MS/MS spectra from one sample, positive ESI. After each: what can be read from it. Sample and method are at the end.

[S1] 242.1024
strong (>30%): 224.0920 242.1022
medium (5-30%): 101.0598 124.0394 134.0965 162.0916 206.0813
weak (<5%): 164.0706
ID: C11H16NO5+; most likely C11H15NO5 as [M+H]+. No structure assigned. (p = 0.93). Elutes at 0.8 min.
Annotated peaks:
- 242.1022 precursor
- 224.0920 C11H14NO4+ loss of H2O
- 206.0813 C11H12NO3+ loss of 2 H2O
- 162.0916 C10H12NO+ loss of CH4O4
- 134.0965 C9H12N+ loss of C2H4O5
- 124.0394 C6H6NO2+ loss of C5H10O3
- 101.0598 C5H9O2+ loss of C6H7NO3

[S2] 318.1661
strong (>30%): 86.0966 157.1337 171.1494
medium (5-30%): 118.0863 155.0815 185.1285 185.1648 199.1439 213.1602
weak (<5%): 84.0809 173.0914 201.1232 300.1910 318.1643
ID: C13H24N3O6+; most likely C13H23N3O6 as [M+H]+. No structure assigned. Class: Polypeptides. (p = 0.96). Elutes at 0.8 min.
Annotated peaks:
- 318.1643 precursor
- 213.1602 C11H21N2O2+ loss of C2H3NO4
- 199.1439 C10H19N2O2+ loss of C3H5NO4
- 185.1648 C10H21N2O+ loss of C3H3NO5
- 185.1285 C9H17N2O2+ loss of C4H7NO4
- 171.1494 C9H19N2O+ loss of C4H5NO5
- 157.1337 C8H17N2O+ loss of C5H7NO5
- 155.0815 C7H11N2O2+ loss of C6H13NO4
- 118.0863 C5H12NO2+
- 86.0966 C5H12N+

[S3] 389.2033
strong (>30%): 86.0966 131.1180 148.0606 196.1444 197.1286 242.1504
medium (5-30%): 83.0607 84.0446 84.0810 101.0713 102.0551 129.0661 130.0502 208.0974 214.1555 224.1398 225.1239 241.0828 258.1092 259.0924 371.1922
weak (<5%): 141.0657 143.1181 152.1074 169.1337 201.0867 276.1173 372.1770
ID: C16H29N4O7+; most likely C16H28N4O7 as [M+H]+. No structure assigned. (p = 0.91). Elutes at 0.8 min.
Annotated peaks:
- 371.1922 C16H27N4O6+ loss of H2O
- 259.0924 C10H15N2O6+ loss of C6H14N2O
- 258.1092 C10H16N3O5+ loss of C6H13NO2
- 242.1504 C11H20N3O3+ loss of C5H9NO4
- 241.0828 C10H13N2O5+ loss of C6H16N2O2
- 225.1239 C11H17N2O3+ loss of C5H12N2O4
- 224.1398 C11H18N3O2+ loss of C5H11NO5
- 214.1555 C10H20N3O2+ loss of C6H9NO5
- 208.0974 C11H14NO3+ loss of C5H15N3O4
- 201.0867 C8H13N2O4+ loss of C8H16N2O3
- 197.1286 C10H17N2O2+ loss of C6H12N2O5
- 196.1444 C10H18N3O+ loss of C6H11NO6
- 169.1337 C9H17N2O+
- 152.1074 C9H14NO+
- 148.0606 C5H10NO4+
- 131.1180 C6H15N2O+
- 130.0502 C5H8NO3+
- 129.0661 C5H9N2O2+
- 102.0551 C4H8NO2+
- 101.0713 C4H9N2O+
- 86.0966 C5H12N+
- 84.0810 C5H10N+
- 84.0446 C4H6NO+
- 83.0607 C4H7N2+

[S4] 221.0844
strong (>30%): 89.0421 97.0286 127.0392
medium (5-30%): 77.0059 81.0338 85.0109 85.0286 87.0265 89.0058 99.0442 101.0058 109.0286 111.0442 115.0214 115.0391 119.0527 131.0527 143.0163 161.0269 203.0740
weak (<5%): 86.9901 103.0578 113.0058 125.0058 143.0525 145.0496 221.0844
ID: Composition C9H17O4S+; not identified further. Class: Organooxygen compounds. (p = 1.00). Elutes at 0.8 min.
Annotated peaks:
- 221.0844 precursor
- 203.0740 C9H15O3S+ loss of H2O
- 161.0269 C6H9O3S+ loss of C3H8O
- 145.0496 C6H9O4+ loss of C3H8S
- 143.0525 C7H11OS+ loss of C2H6O3
- 143.0163 C6H7O2S+ loss of C3H10O2
- 131.0527 C6H11OS+ loss of C3H6O3
- 127.0392 C6H7O3+ loss of C3H10OS
- 119.0527 C5H11OS+ loss of C4H6O3
- 115.0391 C5H7O3+ loss of C4H10OS
- 115.0214 C5H7OS+ loss of C4H10O3
- 111.0442 C6H7O2+ loss of C3H10O2S
- 109.0286 C6H5O2+ loss of C3H12O2S
- 101.0058 C4H5OS+ loss of C5H12O3
- 99.0442 C5H7O2+ loss of C4H10O2S
- 97.0286 C5H5O2+ loss of C4H12O2S
- 89.0421 C4H9S+ loss of C5H8O4
- 89.0058 C3H5OS+ loss of C6H12O3
- 87.0265 C4H7S+ loss of C5H10O4
- 85.0286 C4H5O2+ loss of C5H12O2S
- 85.0109 C4H5S+ loss of C5H12O4
- 81.0338 C5H5O+ loss of C4H12O3S
- 77.0059 C2H5OS+ loss of C7H12O3

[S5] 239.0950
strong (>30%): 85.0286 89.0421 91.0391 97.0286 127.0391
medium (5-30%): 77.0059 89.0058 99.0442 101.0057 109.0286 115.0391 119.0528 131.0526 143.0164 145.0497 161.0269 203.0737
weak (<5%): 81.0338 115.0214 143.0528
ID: Composition C9H19O5S+; not identified further. Class: Organooxygen compounds. (p = 1.00). Elutes at 0.9 min.
Annotated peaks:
- 203.0737 C9H15O3S+ loss of 2 H2O
- 161.0269 C6H9O3S+ loss of C3H10O2
- 145.0497 C6H9O4+ loss of C3H10OS
- 143.0164 C6H7O2S+ loss of C3H12O3
- 131.0526 C6H11OS+ loss of C3H8O4
- 127.0391 C6H7O3+ loss of C3H12O2S
- 119.0528 C5H11OS+ loss of C4H8O4
- 115.0391 C5H7O3+ loss of C4H12O2S
- 115.0214 C5H7OS+ loss of C4H12O4
- 109.0286 C6H5O2+ loss of C3H14O3S
- 101.0057 C4H5OS+ loss of C5H14O4
- 99.0442 C5H7O2+ loss of C4H12O3S
- 97.0286 C5H5O2+ loss of C4H14O3S
- 91.0391 C3H7O3+ loss of C6H12O2S
- 89.0421 C4H9S+ loss of C5H10O5
- 89.0058 C3H5OS+ loss of C6H14O4
- 85.0286 C4H5O2+ loss of C5H14O3S
- 81.0338 C5H5O+ loss of C4H14O4S
- 77.0059 C2H5OS+ loss of C7H14O4

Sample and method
Organism or sample type: Mus musculus
Acquired on: Q Exactive
Preparation in this study: Fecal extracts analysed by untargeted LC-MS/MS on a Q Exactive.
Study design: Fecal metabolomics of mice on normal chow or high-fat diet, given a bile salt hydrolase (BSH) treatment, an inactive BSH control, or a vehicle. The design tests how BSH activity and diet change the fecal metabolome.
Treatment: vehicle
Material: feces
Medium: normal chow diet
Dataset: BSH diet mouse fecal QE
